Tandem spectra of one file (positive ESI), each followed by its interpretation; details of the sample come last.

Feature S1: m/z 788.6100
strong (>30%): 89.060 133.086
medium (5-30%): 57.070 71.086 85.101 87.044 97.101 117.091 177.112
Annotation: Likely formula C40H82O13 ([M+NH4]+, ion C40H86NO13+). RT = 8.4 min.
Peaks:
57.070: C4H9+
71.086: C5H11+
85.101: C6H13+
87.044: C4H7O2+
89.060: C4H9O2+
97.101: C7H13+
117.091: C6H13O2+
133.086: C6H13O3+
177.112: C8H17O4+
Possible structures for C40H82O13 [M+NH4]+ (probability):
CCCCCCCCCCCCCCCCOCCOCCOCCOCCOCCOCCOCCOCCOCCOCCOCCOCCO, p=0.48
CCCCCCCCCCCCC(CC)COCCOCCOCCOCCOCCOCCOCCOCCOCCOCCOCCOCCO, p=0.03
other, p=0.49

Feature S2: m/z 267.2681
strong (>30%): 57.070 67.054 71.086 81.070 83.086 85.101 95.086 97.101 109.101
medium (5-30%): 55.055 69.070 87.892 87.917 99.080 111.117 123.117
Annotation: Composition C18H35O+; not identified further. RT = 8.5 min.
Peaks:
55.055: C4H7+
57.070: C4H9+
67.054: C5H7+
69.070: C5H9+
71.086: C5H11+
81.070: C6H9+
83.086: C6H11+
85.101: C6H13+
95.086: C7H11+
97.101: C7H13+
99.080: C6H11O+
109.101: C8H13+
111.117: C8H15+
123.117: C9H15+

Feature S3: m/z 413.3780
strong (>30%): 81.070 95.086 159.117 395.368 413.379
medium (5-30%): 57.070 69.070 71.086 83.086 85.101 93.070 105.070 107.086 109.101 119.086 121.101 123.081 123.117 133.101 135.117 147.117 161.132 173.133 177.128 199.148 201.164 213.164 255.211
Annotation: Composition C29H49O+; not identified further. RT = 8.5 min.
Peaks:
57.070: C4H9+
69.070: C5H9+
71.086: C5H11+
81.070: C6H9+
83.086: C6H11+
85.101: C6H13+
93.070: C7H9+
95.086: C7H11+
105.070: C8H9+
107.086: C8H11+
109.101: C8H13+
119.086: C9H11+
121.101: C9H13+
123.081: C8H11O+
123.117: C9H15+
133.101: C10H13+
135.117: C10H15+
147.117: C11H15+
159.117: C12H15+
161.132: C12H17+
173.133: C13H17+
177.128: C12H17O+
199.148: C15H19+
201.164: C15H21+
213.164: C16H21+
255.211: C19H27+
395.368: C29H47+ (H2O lost)
413.379: C29H49O+ (precursor)

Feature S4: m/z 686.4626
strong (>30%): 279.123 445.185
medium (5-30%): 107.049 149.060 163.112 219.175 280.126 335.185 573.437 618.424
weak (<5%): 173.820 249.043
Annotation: Likely formula C40H60O8 ([M+NH4]+, ion C40H64NO8+). Class: Benzene and substituted derivatives. RT = 8.7 min.
Peaks:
107.049: C7H7O+
149.060: C9H9O2+
163.112: C11H15O+
219.175: C15H23O+
279.123: C15H19O5+
335.185: C19H27O5+
445.185: C24H29O8+
Possible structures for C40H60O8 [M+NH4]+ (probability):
CC(C)(C)c1cc(CCC(=O)OCC2(COC(=O)CCc3cc(C(C)(C)C)c(O)c(C(C)(C)C)c3)COCOC2)cc(C(C)(C)C)c1O (in silico), p=0.19
CC(COC=O)(COC(=O)CCc1cc(C(C)(C)C)c(O)c(C(C)(C)C)c1)COC(=O)CCc1cc(C(C)(C)C)c(O)c(C(C)(C)C)c1, p=0.05
other, p=0.76

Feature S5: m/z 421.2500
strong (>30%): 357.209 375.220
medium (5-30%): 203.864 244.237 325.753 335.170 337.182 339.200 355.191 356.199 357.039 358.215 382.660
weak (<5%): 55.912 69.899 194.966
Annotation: Unassigned. RT = 8.8 min

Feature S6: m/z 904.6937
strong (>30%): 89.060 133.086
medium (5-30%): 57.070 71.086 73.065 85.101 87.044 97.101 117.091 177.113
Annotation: Likely formula C46H94O15 ([M+NH4]+, ion C46H98NO15+). Class: Organooxygen compounds. RT = 9.0 min.
Peaks:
57.070: C4H9+
71.086: C5H11+
73.065: C4H9O+
85.101: C6H13+
87.044: C4H7O2+
89.060: C4H9O2+
97.101: C7H13+
117.091: C6H13O2+
133.086: C6H13O3+
177.113: C8H17O4+
Possible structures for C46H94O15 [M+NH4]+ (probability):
CCCCCCCCCCCCCCCCCCOCCOCCOCCOCCOCCOCCOCCOCCOCCOCCOCCOCCOCCOCCO, p=0.49
other, p=0.51

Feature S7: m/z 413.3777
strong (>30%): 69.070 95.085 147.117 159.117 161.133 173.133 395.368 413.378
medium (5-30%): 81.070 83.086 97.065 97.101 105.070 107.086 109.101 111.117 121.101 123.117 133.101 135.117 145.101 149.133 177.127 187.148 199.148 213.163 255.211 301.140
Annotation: Composition C29H49O+; not identified further. RT = 9.1 min.
Peaks:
69.070: C5H9+
81.070: C6H9+
83.086: C6H11+
95.085: C7H11+
97.065: C6H9O+
97.101: C7H13+
105.070: C8H9+
107.086: C8H11+
109.101: C8H13+
111.117: C8H15+
121.101: C9H13+
123.117: C9H15+
133.101: C10H13+
135.117: C10H15+
145.101: C11H13+
147.117: C11H15+
149.133: C11H17+
159.117: C12H15+
161.133: C12H17+
173.133: C13H17+
177.127: C12H17O+
187.148: C14H19+
199.148: C15H19+
213.163: C16H21+
255.211: C19H27+
395.368: C29H47+ (H2O lost)
413.378: C29H49O+ (precursor)

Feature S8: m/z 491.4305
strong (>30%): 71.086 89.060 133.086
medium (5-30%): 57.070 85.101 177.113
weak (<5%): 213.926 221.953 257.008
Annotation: Composition C28H59O6+; not identified further. RT = 9.2 min.
Peaks:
57.070: C4H9+
71.086: C5H11+
85.101: C6H13+

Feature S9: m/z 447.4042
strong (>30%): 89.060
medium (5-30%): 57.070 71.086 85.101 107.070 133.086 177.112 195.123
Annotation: Composition C26H55O5+; not identified further. RT = 9.2 min.
Peaks:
57.070: C4H9+
71.086: C5H11+
85.101: C6H13+
107.070: C4H11O3+
195.123: C8H19O5+

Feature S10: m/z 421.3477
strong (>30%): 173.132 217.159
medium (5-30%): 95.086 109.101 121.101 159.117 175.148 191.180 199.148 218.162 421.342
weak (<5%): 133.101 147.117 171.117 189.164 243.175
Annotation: Composition C30H45O+; not identified further. RT = 9.3 min.
Peaks:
95.086: C7H11+
109.101: C8H13+
121.101: C9H13+
133.101: C10H13+
147.117: C11H15+
159.117: C12H15+
171.117: C13H15+
173.132: C13H17+
175.148: C13H19+
189.164: C14H21+
191.180: C14H23+
199.148: C15H19+
217.159: C15H21O+
243.175: C17H23O+
421.342: C30H45O+ (precursor)

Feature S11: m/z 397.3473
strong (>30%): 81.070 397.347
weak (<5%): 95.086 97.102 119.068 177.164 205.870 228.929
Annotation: Composition C28H45O+; not identified further. Class: Steroids and steroid derivatives. RT = 9.6 min.
Peaks:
81.070: C6H9+
95.086: C7H11+
97.102: C7H13+
177.164: C13H21+
397.347: C28H45O+ (precursor)
Possible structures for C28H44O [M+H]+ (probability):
CC(C)CCCC(C)C1CCC2C3CC45C=CC(=O)C4CCC5(C)C3CCC12C, p=0.42
campesta-3,5-dien-7-one, CC(C)C(C)CCC(C)C1CCC2C3C(=O)C=C4C=CCCC4(C)C3CCC12C, p=0.09
other, p=0.49

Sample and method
Organism: Homo sapiens
Instrument: Q Exactive
Material: saliva
Extract: 80% methanol
Time: 12:00 h
Title: SEED - Saliva Dataset
